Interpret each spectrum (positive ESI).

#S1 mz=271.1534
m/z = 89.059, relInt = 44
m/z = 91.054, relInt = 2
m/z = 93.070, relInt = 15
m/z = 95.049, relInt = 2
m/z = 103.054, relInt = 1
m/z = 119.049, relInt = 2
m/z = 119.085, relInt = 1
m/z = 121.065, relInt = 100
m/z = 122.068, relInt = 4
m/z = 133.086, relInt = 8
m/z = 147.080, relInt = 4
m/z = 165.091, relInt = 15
The ion is C14H23O5+. Likely class: Phenol ethers. Possibly formed in the source. Estimated probability 1.00. Observed at 9.1 min.
Peak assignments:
- 89.059 C4H9O2+
- 93.070 C7H9+
- 121.065 C8H9O+
- 133.086 C6H13O3+
- 147.080 C10H11O+
- 165.091 C10H13O2+

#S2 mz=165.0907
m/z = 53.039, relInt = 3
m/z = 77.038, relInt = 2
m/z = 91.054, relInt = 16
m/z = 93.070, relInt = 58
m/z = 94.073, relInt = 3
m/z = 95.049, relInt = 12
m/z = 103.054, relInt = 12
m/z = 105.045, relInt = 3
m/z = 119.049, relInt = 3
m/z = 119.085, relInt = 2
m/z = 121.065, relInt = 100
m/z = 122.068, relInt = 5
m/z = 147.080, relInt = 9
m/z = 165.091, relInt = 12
The ion is C10H13O2+. Possibly formed in the source. Estimated probability 1.00. May be an in-source fragment of S1. Observed at 9.2 min.
Peak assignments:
- 91.054 C7H7+
- 93.070 C7H9+
- 95.049 C6H7O+
- 103.054 C8H7+
- 121.065 C8H9O+
- 147.080 C10H11O+
- 165.091 C10H13O2+ precursor

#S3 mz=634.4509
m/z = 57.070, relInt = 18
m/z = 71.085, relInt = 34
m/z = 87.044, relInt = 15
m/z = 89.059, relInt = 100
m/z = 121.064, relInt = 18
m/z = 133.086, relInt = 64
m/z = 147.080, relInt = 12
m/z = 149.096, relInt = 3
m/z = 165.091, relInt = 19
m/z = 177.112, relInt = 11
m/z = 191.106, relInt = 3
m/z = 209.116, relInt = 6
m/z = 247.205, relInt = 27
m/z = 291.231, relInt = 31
Neutral formula C33H60O10 ([M+NH4]+); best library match Nonoxynol-9, SMILES CCCCCCCCCc1ccc(OCCOCCOCCOCCOCCOCCOCCOCCOCCO)cc1. Belongs to Benzenoids / Phenol ethers. Observed at 9.3 min.
Peak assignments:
- 57.070 C4H9+
- 71.085 C5H11+
- 87.044 C4H7O2+
- 89.059 C4H9O2+
- 121.064 C8H9O+
- 133.086 C6H13O3+
- 147.080 C10H11O+
- 149.096 C10H13O+
- 165.091 C10H13O2+
- 177.112 C8H17O4+
- 191.106 C12H15O2+
- 209.116 C12H17O3+
- 247.205 C17H27O+
- 291.231 C19H31O2+

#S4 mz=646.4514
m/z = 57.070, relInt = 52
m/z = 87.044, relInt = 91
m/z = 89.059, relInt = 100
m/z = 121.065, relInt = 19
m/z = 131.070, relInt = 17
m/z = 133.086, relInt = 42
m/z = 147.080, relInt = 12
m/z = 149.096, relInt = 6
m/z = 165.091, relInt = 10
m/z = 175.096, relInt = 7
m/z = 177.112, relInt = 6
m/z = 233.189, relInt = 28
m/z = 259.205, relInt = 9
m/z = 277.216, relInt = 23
Tentative composition C34H64NO10+. This ion alone may not settle the call. Estimated probability 0.80. Observed at 9.3 min.
Peak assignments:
- 57.070 C4H9+
- 87.044 C4H7O2+
- 121.065 C8H9O+
- 131.070 C6H11O3+
- 147.080 C10H11O+
- 149.096 C10H13O+
- 165.091 C10H13O2+
- 175.096 C8H15O4+
- 233.189 C16H25O+
- 259.205 C18H27O+
- 277.216 C18H29O2+

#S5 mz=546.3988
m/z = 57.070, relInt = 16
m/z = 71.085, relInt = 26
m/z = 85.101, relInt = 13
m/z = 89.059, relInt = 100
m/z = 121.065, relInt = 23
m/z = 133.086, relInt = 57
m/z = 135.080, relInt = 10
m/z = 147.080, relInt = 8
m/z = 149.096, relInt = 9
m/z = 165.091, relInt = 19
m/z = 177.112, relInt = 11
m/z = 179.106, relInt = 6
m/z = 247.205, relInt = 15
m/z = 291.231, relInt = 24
Ion C29H56NO8+, likely [M+NH4]+ of C29H52O8; structure open. Likely class: Phenol ethers. Estimated probability 0.98. Observed at 9.4 min.
Structure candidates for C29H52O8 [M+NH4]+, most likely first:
- 0.49 CCCCCCCCCc1ccc(OCCOCCOCCOCCOCCOCCOCCO)cc1
- 0.06 CCCCCCC(C)(C)c1ccc(OCCOCCOCCOCCOCCOCCOCCO)cc1
- 0.05 CCC(C)CCC(CC)c1ccc(OCCOCCOCCOCCOCCOCCOCCO)cc1
- 0.03 CC(C)CCCCCCc1ccc(OCCOCCOCCOCCOCCOCCOCCO)cc1
- 0.37 none of these
Peak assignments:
- 57.070 C4H9+
- 71.085 C5H11+
- 85.101 C6H13+
- 121.065 C8H9O+
- 135.080 C9H11O+
- 147.080 C10H11O+
- 149.096 C10H13O+
- 165.091 C10H13O2+
- 179.106 C11H15O2+
- 247.205 C17H27O+
- 291.231 C19H31O2+

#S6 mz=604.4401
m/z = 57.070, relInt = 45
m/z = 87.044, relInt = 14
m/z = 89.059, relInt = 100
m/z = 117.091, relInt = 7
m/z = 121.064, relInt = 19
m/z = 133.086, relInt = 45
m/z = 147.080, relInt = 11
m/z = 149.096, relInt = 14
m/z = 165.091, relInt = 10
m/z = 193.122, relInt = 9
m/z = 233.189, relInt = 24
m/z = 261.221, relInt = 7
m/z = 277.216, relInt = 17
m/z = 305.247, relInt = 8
Ion C32H62NO9+, likely [M+NH4]+ of C32H58O9; structure open. Likely class: Benzene and substituted derivatives. Estimated probability 0.94. Observed at 9.4 min.
Structure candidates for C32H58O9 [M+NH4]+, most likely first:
- 0.18 CCOCCOCCOCCOCCOCCOCCOCCOCCOc1ccc(C(C)(C)CC(C)(C)C)cc1 (in silico)
- 0.82 none of these
Peak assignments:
- 57.070 C4H9+
- 87.044 C4H7O2+
- 117.091 C6H13O2+
- 121.064 C8H9O+
- 147.080 C10H11O+
- 149.096 C10H13O+
- 165.091 C10H13O2+
- 193.122 C12H17O2+
- 233.189 C16H25O+
- 261.221 C18H29O+
- 277.216 C18H29O2+
- 305.247 C20H33O2+

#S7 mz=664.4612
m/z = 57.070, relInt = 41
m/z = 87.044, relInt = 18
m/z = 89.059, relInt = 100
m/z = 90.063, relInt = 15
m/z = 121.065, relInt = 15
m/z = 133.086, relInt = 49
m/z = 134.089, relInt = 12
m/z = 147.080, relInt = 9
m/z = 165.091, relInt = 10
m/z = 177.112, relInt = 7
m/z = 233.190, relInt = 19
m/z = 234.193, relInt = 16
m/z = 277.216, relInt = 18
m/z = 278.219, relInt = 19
Ion C34H66NO11+, likely [M+NH4]+ of C34H62O11; structure open. Estimated probability 0.95. Observed at 9.5 min.
Structure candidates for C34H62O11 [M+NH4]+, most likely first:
- 0.48 Oxtoxynol-10, CC(C)(C)CC(C)(C)c1ccc(OCCOCCOCCOCCOCCOCCOCCOCCOCCOCCO)cc1
- 0.10 CCCCCCCCc1ccc(OCCOCCOCCOCCOCCOCCOCCOCCOCCOCCO)cc1
- 0.42 none of these
Peak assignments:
- 57.070 C4H9+
- 87.044 C4H7O2+
- 89.059 C4H9O2+
- 121.065 C8H9O+
- 133.086 C6H13O3+
- 147.080 C10H11O+
- 165.091 C10H13O2+
- 177.112 C8H17O4+
- 233.190 C16H25O+
- 277.216 C18H29O2+

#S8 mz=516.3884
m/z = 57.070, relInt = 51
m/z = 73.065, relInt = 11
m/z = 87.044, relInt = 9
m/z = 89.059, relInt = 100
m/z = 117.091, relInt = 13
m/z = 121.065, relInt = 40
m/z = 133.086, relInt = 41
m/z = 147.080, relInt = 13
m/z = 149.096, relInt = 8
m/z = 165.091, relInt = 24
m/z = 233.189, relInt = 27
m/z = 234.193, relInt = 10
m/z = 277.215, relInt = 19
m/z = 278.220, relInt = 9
Ion C28H54NO7+, likely [M+NH4]+ of C28H50O7; structure open. Likely class: Benzene and substituted derivatives. Estimated probability 0.97. Observed at 9.5 min.
Structure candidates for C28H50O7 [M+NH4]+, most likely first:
- 0.16 CCOCCOCCOCCOCCOCCOCCOc1ccc(C(C)(C)CC(C)(C)C)cc1 (in silico)
- 0.84 none of these
Peak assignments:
- 57.070 C4H9+
- 73.065 C4H9O+
- 87.044 C4H7O2+
- 117.091 C6H13O2+
- 121.065 C8H9O+
- 147.080 C10H11O+
- 149.096 C10H13O+
- 165.091 C10H13O2+
- 233.189 C16H25O+
- 277.215 C18H29O2+

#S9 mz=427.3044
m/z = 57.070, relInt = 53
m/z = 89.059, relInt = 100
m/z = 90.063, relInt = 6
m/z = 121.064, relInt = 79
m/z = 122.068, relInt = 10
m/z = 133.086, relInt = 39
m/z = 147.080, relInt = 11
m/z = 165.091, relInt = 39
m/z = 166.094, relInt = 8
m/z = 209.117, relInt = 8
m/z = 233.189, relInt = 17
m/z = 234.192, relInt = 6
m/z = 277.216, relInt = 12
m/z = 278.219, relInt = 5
Ion C24H43O6+, likely [M+H]+ of C24H42O6; structure open. Likely class: Benzene and substituted derivatives. Estimated probability 0.99. Observed at 9.6 min.
Structure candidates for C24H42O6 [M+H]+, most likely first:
- 0.52 CC(C)(C)CC(C)(C)c1ccc(OCCOCCOCCOCCOCCO)cc1
- 0.48 none of these
Peak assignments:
- 57.070 C4H9+
- 121.064 C8H9O+
- 147.080 C10H11O+
- 165.091 C10H13O2+
- 209.117 C12H17O3+
- 233.189 C16H25O+
- 277.216 C18H29O2+

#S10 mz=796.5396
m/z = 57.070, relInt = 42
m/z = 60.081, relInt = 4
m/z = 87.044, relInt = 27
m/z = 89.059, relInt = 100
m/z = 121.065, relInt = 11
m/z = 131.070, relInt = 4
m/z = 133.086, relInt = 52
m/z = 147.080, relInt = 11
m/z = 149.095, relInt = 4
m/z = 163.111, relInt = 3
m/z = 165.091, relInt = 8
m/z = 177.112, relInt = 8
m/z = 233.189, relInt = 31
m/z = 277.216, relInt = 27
Ion C40H78NO14+, likely [M+NH4]+ of C40H74O14; structure open. Likely class: Benzene and substituted derivatives. Estimated probability 0.98. Observed at 9.7 min.
Structure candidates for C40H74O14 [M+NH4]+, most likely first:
- 0.48 Triton X-100.13, CC(C)(C)CC(C)(C)c1ccc(OCCOCCOCCOCCOCCOCCOCCOCCOCCOCCOCCOCCOCCO)cc1
- 0.15 CCCCCCCCc1ccc(OCCOCCOCCOCCOCCOCCOCCOCCOCCOCCOCCOCCOCCO)cc1
- 0.37 none of these
Peak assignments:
- 57.070 C4H9+
- 87.044 C4H7O2+
- 89.059 C4H9O2+
- 121.065 C8H9O+
- 131.070 C6H11O3+
- 133.086 C6H13O3+
- 147.080 C10H11O+
- 149.095 C10H13O+
- 165.091 C10H13O2+
- 177.112 C8H17O4+
- 233.189 C16H25O+
- 277.216 C18H29O2+

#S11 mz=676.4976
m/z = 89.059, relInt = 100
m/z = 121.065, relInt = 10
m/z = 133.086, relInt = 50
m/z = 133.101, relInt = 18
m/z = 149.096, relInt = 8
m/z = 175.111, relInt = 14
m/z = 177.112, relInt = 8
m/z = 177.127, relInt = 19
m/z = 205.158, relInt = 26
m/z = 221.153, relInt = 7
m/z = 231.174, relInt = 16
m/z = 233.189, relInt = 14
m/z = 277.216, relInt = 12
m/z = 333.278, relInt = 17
Ion C36H70NO10+, likely [M+NH4]+ of C36H66O10; structure open. Estimated probability 0.96. Observed at 9.8 min.
Structure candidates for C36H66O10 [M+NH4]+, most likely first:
- 0.15 CCCCCCCCCCCCc1ccc(OCCOCCOCCOCCOCCOCCOCCOCCOCCO)cc1
- 0.04 CC(C)(C)CC(C)(C)c1ccc(OCCOCCOCCOCCOCCOCCOCCOCCOCCO)c(C(C)(C)C)c1 (in silico)
- 0.81 none of these
Peak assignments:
- 121.065 C8H9O+
- 133.101 C10H13+
- 149.096 C10H13O+
- 175.111 C12H15O+
- 177.127 C12H17O+
- 205.158 C14H21O+
- 221.153 C14H21O2+
- 231.174 C16H23O+
- 233.189 C16H25O+
- 277.216 C18H29O2+
- 333.278 C22H37O2+

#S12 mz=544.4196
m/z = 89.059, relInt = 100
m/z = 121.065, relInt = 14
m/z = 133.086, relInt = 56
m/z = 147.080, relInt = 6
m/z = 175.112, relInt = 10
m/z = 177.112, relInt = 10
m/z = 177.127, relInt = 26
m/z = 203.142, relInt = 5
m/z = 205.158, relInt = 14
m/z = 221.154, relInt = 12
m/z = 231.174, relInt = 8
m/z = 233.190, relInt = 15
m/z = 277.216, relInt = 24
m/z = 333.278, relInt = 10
Ion C30H58NO7+, likely [M+NH4]+ of C30H54O7; structure open. Likely class: Benzene and substituted derivatives. Estimated probability 0.92. Observed at 10.0 min.
Peak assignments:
- 121.065 C8H9O+
- 147.080 C10H11O+
- 175.112 C12H15O+
- 177.127 C12H17O+
- 203.142 C14H19O+
- 205.158 C14H21O+
- 221.154 C14H21O2+
- 231.174 C16H23O+
- 233.190 C16H25O+
- 277.216 C18H29O2+

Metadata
Species: Staphylococcus aureus
MS platform: Q Exactive Plus
Run details: extract: trypsin digest in MeOH/H2O 1:1; material: purified lipoprotein Lpl1 tryptic digest; strain: SA113
Dataset: Staphylococcus aureus lipopeptides
